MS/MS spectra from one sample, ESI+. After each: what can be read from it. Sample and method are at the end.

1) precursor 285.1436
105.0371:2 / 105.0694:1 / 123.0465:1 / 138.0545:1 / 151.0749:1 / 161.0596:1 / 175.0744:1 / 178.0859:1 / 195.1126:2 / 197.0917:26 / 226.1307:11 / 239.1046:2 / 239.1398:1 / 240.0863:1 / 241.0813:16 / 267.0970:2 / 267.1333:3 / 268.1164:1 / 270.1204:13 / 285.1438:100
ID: Level 2: Palythene | C13H20N2O5 | [M+H]+ | C1C(NC=CC)=C(OC)C(=NCC(=O)O)CC1(O)CO The spectrum does not separate it from CCC=NC1=C(OC)C(=NCC(=O)O)CC(O)(CO)C1. Class: Organic acids and derivatives > Carboxylic acids and derivatives. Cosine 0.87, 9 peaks. Eluted at 1.4 min.
Fragment ions: 138.0545 C7H8NO2+; 178.0859 C10H12NO2+; 195.1126 C10H15N2O2+; 197.0917 C9H13N2O3+; 226.1307 C11H18N2O3+•; 241.0813 C10H13N2O5+; 267.1333 C13H19N2O4+; 270.1204 C12H18N2O5+•; 285.1438 C13H21N2O5+ (precursor)

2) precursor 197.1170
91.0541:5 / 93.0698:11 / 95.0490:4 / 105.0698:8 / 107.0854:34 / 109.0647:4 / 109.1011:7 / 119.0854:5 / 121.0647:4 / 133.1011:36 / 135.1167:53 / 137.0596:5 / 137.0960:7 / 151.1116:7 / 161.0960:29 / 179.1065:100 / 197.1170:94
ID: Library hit: Loliolide; C11H16O3; [M+H]+; CC1(C)CC(O)CC2(C)OC(=O)C=C12. (Organoheterocyclic compounds / Benzofurans). Eluted at 4.9 min.
Fragment ions: 91.0541 C7H7+; 93.0698 C7H9+; 95.0490 C6H7O+; 105.0698 C8H9+; 107.0854 C8H11+; 109.0647 C7H9O+; 109.1011 C8H13+; 119.0854 C9H11+; 121.0647 C8H9O+; 135.1167 C10H15+; 137.0596 C8H9O2+; 137.0960 C9H13O+; 151.1116 C10H15O+; 161.0960 C11H13O+; 179.1065 C11H15O2+; 197.1170 C11H17O3+ (precursor)

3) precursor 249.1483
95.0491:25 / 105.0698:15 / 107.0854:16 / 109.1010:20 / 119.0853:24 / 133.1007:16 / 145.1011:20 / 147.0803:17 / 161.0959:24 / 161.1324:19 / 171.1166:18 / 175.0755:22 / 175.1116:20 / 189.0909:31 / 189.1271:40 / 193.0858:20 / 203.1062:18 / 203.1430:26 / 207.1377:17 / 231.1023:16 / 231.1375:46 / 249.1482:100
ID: [M+H]+ of C15H20O3. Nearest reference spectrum parthenolide, C=C1C(=O)OC2C1CCC(C)=CCCC1(C)OC21; the fit is partial, so an isomer is as likely. Ambiguous: Terrecyclic Acid (C=C1C(=O)CC2C3CCC(C(=O)O)C12CC3(C)C) fits too. Belongs to Lipids and lipid-like molecules / Prenol lipids. Eluted at 7.7 min.
Fragment ions: 105.0698 C8H9+; 107.0854 C8H11+; 109.1010 C8H13+; 119.0853 C9H11+; 147.0803 C10H11O+; 161.0959 C11H13O+; 161.1324 C12H17+; 171.1166 C13H15+; 175.0755 C11H11O2+; 175.1116 C12H15O+; 189.0909 C12H13O2+; 189.1271 C13H17O+; 203.1062 C13H15O2+; 203.1430 C14H19O+; 231.1375 C15H19O2+; 249.1482 C15H21O3+ (precursor)

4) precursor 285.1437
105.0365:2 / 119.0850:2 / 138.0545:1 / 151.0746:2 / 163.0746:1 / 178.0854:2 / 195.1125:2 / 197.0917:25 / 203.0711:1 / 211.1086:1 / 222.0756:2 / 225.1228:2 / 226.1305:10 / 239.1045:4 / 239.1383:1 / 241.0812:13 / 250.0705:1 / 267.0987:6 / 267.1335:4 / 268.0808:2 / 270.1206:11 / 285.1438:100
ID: C13H20N2O5, [M+H]+: CCC=NC1=C(OC)C(=NCC(=O)O)CC(O)(CO)C1 or an isomer (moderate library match). Ambiguous: Palythene (CC=CNC1=C(OC)C(=NCC(=O)O)CC(O)(CO)C1) fits too. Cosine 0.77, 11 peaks. Eluted at 1.2 min.
Fragment ions: 138.0545 C7H8NO2+; 195.1125 C10H15N2O2+; 197.0917 C9H13N2O3+; 225.1228 C11H17N2O3+; 226.1305 C11H18N2O3+•; 239.1383 C12H19N2O3+; 241.0812 C10H13N2O5+; 267.1335 C13H19N2O4+; 270.1206 C12H18N2O5+•; 285.1438 C13H21N2O5+ (precursor)

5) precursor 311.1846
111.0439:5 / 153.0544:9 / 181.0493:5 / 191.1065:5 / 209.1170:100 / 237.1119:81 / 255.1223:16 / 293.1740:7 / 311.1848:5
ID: pranolium, C18H26NO2, [M+Na]+, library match (level 2). SMILES CC(C)[N+](C)(C)CC(O)COc1cccc2ccccc12. Class: Naphthalenes. Eluted at 9.2 min.
Fragment ions: 111.0439 C6H7O2+; 191.1065 C12H15O2+; 209.1170 C13H16NNa+•; 237.1119 C14H16NNaO+•; 255.1223 C14H18NNaO2+•; 311.1848 C18H26NNaO2+ (precursor)

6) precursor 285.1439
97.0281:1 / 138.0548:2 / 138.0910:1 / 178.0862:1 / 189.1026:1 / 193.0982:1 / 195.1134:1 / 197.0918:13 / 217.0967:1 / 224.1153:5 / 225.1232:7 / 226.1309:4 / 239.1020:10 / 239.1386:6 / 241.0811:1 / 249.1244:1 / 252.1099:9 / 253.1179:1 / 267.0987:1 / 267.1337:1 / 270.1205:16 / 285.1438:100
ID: Level 3: C13H20N2O5 | [M+H]+ | CCC=NC1=C(OC)C(=NCC(=O)O)CC(O)(CO)C1 or isomer Ambiguous: Palythene (CC=CNC1=C(OC)C(=NCC(=O)O)CC(O)(CO)C1) fits too. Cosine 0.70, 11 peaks. Eluted at 0.9 min.
Fragment ions: 138.0548 C7H8NO2+; 195.1134 C10H15N2O2+; 197.0918 C9H13N2O3+; 225.1232 C11H17N2O3+; 226.1309 C11H18N2O3+•; 239.1020 C11H15N2O4+; 239.1386 C12H19N2O3+; 241.0811 C10H13N2O5+; 267.1337 C13H19N2O4+; 270.1205 C12H18N2O5+•; 285.1438 C13H21N2O5+ (precursor)

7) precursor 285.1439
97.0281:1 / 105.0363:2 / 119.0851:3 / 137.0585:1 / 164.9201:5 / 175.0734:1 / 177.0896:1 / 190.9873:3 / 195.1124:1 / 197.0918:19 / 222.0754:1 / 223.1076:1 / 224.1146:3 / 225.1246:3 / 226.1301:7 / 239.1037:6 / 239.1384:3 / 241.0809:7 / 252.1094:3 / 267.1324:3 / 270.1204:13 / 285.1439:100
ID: Level 3: C13H20N2O5 | [M+H]+ | Palythene or isomer | OC(=O)CN=C1CC(O)(CO)CC(NC=CC)=C1OC Ambiguous: CCC=NC1=C(OC)C(=NCC(=O)O)CC(O)(CO)C1 fits too. Class: Organic acids and derivatives / Carboxylic acids and derivatives. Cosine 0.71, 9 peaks. Eluted at 0.8 min.
Fragment ions: 195.1124 C10H15N2O2+; 197.0918 C9H13N2O3+; 224.1146 C11H16N2O3+•; 226.1301 C11H18N2O3+•; 241.0809 C10H13N2O5+; 270.1204 C12H18N2O5+•; 285.1439 C13H21N2O5+ (precursor)

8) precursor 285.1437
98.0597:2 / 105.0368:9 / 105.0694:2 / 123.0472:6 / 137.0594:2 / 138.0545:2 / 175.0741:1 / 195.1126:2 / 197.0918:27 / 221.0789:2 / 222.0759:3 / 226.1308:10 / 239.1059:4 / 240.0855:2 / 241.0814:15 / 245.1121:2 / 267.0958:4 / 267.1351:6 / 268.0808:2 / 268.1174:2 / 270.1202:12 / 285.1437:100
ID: Formula C13H20N2O5, ion [M+H]+. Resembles Palythene (CC=CNC1=C(OC)C(=NCC(=O)O)CC(O)(CO)C1) but not peak for peak; possibly an isomer. The isomer CCC=NC1=C(OC)C(=NCC(=O)O)CC(O)(CO)C1 fits about as well. (Carboxylic acids and derivatives). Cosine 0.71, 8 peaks. Eluted at 1.5 min.
Fragment ions: 138.0545 C7H8NO2+; 195.1126 C10H15N2O2+; 197.0918 C9H13N2O3+; 226.1308 C11H18N2O3+•; 241.0814 C10H13N2O5+; 270.1202 C12H18N2O5+•; 285.1437 C13H21N2O5+ (precursor)

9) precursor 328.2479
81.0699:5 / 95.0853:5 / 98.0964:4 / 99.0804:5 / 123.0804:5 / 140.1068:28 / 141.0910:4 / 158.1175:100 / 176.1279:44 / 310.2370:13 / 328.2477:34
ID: C18H33NO4, [M+H]+: CC(C)CC1NC(=O)CCCCCCCC(C)OC(=O)CC1O or an isomer (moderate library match). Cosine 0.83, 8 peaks. Eluted at 8.9 min.
Fragment ions: 123.0804 C8H11O+; 140.1068 C8H14NO+; 158.1175 C8H16NO2+; 176.1279 C8H18NO3+; 310.2370 C18H32NO3+; 328.2477 C18H34NO4+ (precursor)

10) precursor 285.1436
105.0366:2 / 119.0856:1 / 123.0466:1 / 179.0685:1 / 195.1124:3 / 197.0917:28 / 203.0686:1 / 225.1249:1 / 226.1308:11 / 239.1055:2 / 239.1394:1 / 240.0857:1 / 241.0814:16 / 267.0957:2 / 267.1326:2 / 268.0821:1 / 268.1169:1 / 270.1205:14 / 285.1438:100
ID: C13H20N2O5, [M+H]+: OC1(CO)CC(=NCC(=O)O)C(OC)=C(N=CCC)C1 or an isomer (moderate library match). Could also be Palythene (CC=CNC1=C(OC)C(=NCC(=O)O)CC(O)(CO)C1). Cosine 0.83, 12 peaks. Eluted at 1.3 min.
Fragment ions: 195.1124 C10H15N2O2+; 197.0917 C9H13N2O3+; 226.1308 C11H18N2O3+•; 239.1394 C12H19N2O3+; 241.0814 C10H13N2O5+; 267.1326 C13H19N2O4+; 270.1205 C12H18N2O5+•; 285.1438 C13H21N2O5+ (precursor)
